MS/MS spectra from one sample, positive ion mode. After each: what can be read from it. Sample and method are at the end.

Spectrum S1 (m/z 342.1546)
**DOMINANT [50-100%]** 158.0725 [C11H10O+•]; 159.0803 [C11H11O+ loss of C5H13NO6]; 282.9957
**INTERMEDIATE [15-50%]** 160.0880 [C11H12O+•]; 204.0778 [C12H12O3+•]; 261.1118 [C15H17O4+ loss of CH7NO3]; 307.1169 [C16H19O6+ loss of H2O + NH3]; 325.1277 [C16H21O7+ loss of NH3]
**MINOR [0-15%]** 89.0597 [C4H9O2+]; 198.9750; 214.9699; 215.1065 [C14H15O2+ loss of C2H9NO5]; 236.9907; 247.0959 [C14H15O4+ loss of C2H9NO3]; 279.1222 [C15H19O5+ loss of CH5NO2]; 289.1064 [C16H17O5+ loss of 2 H2O + NH3]; 289.1426; 307.1534
Call: Likely formula C16H20O7 ([M+NH4]+, ion C16H24NO7+). Elutes at 4.4 min.

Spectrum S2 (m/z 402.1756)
**DOMINANT [50-100%]** 303.1219 [C17H19O5+ loss of CH9NO4]; 321.1325 [C17H21O6+ loss of CH7NO3]; 349.1275 [C18H21O7+ loss of 2 H2O + NH3]; 367.1381 [C18H23O8+ loss of H2O + NH3]
**INTERMEDIATE [15-50%]** 103.0388 [C4H7O3+]; 257.1167 [C16H17O3+ loss of C2H11NO6]; 261.1117 [C15H17O4+ loss of C3H11NO5]; 275.1271 [C16H19O4+ loss of C2H9NO5]; 285.1112 [C17H17O4+ loss of CH11NO5]; 293.1376 [C16H21O5+ loss of C2H7NO4]; 303.1581; 307.1169 [C16H19O6+ loss of C2H9NO3]; 331.1167 [C18H19O6+ loss of H9NO3]; 331.1537; 339.1432 [C17H23O7+ loss of CH5NO2]; 349.1646; 367.1758; 385.1482 [C18H25O9+ loss of NH3]
Call: Likely formula C18H24O9 ([M+NH4]+, ion C18H28NO9+). Elutes at 4.3 min.

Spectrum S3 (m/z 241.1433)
**DOMINANT [50-100%]** 101.0231 [C4H5O3+ loss of C9H16O]; 223.1325 [C13H19O3+ loss of H2O]
**INTERMEDIATE [15-50%]** 85.0283 [C4H5O2+ loss of C9H16O2]; 107.0853 [C8H11+ loss of C5H10O4]; 123.1165 [C9H15+ loss of C4H6O4]; 165.0907 [C10H13O2+ loss of C3H8O2]; 241.1430 [C13H21O4+ (precursor)]
**MINOR [0-15%]** 109.0646 [C7H9O+ loss of C6H12O3]; 121.0646 [C8H9O+ loss of C5H12O3]; 121.1009 [C9H13+ loss of C4H8O4]; 123.0802 [C8H11O+ loss of C5H10O3]; 125.0959 [C8H13O+ loss of C5H8O3]; 139.1114 [C9H15O+ loss of C4H6O3]; 149.0959 [C10H13O+ loss of C3H8O3]; 177.0907 [C11H13O2+ loss of C2H8O2]; 195.1010 [C11H15O3+ loss of C2H6O]; 205.1220 [C13H17O2+ loss of 2 H2O]; 223.0963
Call: Likely formula C13H20O4 ([M+H]+, ion C13H21O4+). Elutes at 4.4 min.

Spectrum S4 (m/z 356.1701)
**DOMINANT [50-100%]** 275.1272 [C16H19O4+ loss of CH7NO3]; 303.1218 [C17H19O5+ loss of 2 H2O + NH3]; 303.1582; 321.1325 [C17H21O6+ loss of H2O + NH3]; 339.1436 [C17H23O7+ loss of NH3]
**INTERMEDIATE [15-50%]** 229.1220 [C15H17O2+ loss of C2H9NO5]; 247.1328 [C15H19O3+ loss of C2H7NO4]; 257.1166 [C16H17O3+ loss of CH9NO4]; 257.1531; 285.1115 [C17H17O4+ loss of H9NO3]; 285.1476; 293.1013 [C15H17O6+ loss of C2H9NO]; 293.1376 [C16H21O5+ loss of CH5NO2]; 321.0960; 321.1689; 338.1594 [C17H24NO6+ loss of H2O]; 339.1061; 339.1799
Call: Likely formula C17H22O7 ([M+NH4]+, ion C17H26NO7+). Elutes at 4.4 min.

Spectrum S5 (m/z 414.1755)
**DOMINANT [50-100%]** 333.1325 [C18H21O6+ loss of CH7NO3]; 361.1272 [C19H21O7+ loss of 2 H2O + NH3]; 379.1380 [C19H23O8+ loss of H2O + NH3]
**INTERMEDIATE [15-50%]** 269.1168 [C17H17O3+ loss of C2H11NO6]; 273.1117 [C16H17O4+ loss of C3H11NO5]; 287.1268 [C17H19O4+ loss of C2H9NO5]; 297.1112 [C18H17O4+ loss of CH11NO5]; 305.1374 [C17H21O5+ loss of C2H7NO4]; 315.1215 [C18H19O5+ loss of CH9NO4]; 315.1582; 319.1169 [C17H19O6+ loss of C2H9NO3]; 333.1696; 343.1167 [C19H19O6+ loss of H9NO3]; 343.1540; 351.1434 [C18H23O7+ loss of CH5NO2]; 361.1652; 379.1763; 397.1477 [C19H25O9+ loss of NH3]
Call: Likely formula C19H24O9 ([M+NH4]+, ion C19H28NO9+). Elutes at 4.4 min.
